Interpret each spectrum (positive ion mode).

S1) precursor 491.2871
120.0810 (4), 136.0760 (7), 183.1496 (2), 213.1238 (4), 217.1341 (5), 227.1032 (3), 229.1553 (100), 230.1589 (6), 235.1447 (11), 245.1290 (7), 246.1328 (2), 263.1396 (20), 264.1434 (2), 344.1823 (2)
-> Ion formula C25H39N4O6+; adduct and structure open. Confidence 0.91. tR 169 s.

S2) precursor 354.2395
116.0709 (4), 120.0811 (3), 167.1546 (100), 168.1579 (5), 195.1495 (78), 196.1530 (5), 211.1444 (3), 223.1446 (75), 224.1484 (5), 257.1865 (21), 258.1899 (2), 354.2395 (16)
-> Fragment formulas: 195.1495 C11H19N2O+, 167.1546 C10H19N2+. Likely formula C18H31N3O4 ([M+H]+, ion C18H32N3O4+). Confidence 0.92. tR 170 s.

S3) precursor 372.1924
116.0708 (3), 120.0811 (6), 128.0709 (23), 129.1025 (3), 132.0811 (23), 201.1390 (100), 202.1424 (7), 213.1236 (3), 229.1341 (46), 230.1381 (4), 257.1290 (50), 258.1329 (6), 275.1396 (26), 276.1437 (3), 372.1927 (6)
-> Main product ions: 275.1396 C15H19N2O3+, 257.1290 C15H17N2O2+, 229.1341 C14H17N2O+, 201.1390 C13H17N2+. Likely formula C20H25N3O4 ([M+H]+, ion C20H26N3O4+). Likely class: Carboxylic acids and derivatives. Confidence 0.98. tR 172 s.

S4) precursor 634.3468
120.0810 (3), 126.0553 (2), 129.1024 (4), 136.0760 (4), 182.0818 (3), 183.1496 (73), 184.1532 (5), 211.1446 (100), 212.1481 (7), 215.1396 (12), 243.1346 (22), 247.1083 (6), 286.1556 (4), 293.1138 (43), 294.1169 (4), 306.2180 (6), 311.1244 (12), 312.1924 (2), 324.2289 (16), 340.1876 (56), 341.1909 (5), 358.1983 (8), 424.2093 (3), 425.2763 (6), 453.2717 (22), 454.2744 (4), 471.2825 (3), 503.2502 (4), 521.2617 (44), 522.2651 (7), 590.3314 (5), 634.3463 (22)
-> Peaks explained: 340.1876 C16H26N3O5+, 211.1446 C11H19N2O2+, 183.1496 C10H19N2O+. Likely formula C31H47N5O9 ([M+H]+, ion C31H48N5O9+). Likely class: Polypeptides. Confidence 0.95. tR 174 s.

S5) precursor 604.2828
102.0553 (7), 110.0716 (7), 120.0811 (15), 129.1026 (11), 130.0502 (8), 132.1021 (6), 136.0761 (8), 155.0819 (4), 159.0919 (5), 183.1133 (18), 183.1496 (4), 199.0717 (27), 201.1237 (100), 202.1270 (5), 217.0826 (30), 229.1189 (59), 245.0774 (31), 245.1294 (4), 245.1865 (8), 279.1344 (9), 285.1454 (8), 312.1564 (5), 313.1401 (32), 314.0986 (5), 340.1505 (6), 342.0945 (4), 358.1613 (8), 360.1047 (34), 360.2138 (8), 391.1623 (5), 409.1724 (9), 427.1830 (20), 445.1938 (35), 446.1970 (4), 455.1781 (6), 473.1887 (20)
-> Assigned ions: 445.1938 C18H29N4O9+, 229.1189 C10H17N2O4+, 201.1237 C9H17N2O3+. Likely formula C25H41N5O12 ([M+H]+, ion C25H42N5O12+). Likely class: Polypeptides. Confidence 0.99. tR 174 s.

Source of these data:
Organism: Methylibium sp. CF468
Acquired on: Q Exactive
Strain: Methylibium sp. CF468
Extract: methanol-water (1:1)
Material: culture supernatant
Medium: R2A
Method: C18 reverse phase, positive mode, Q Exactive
Study: Populus trees 153 microbial isolates
Tags: Populus tree, Plant-microbiome
Accession: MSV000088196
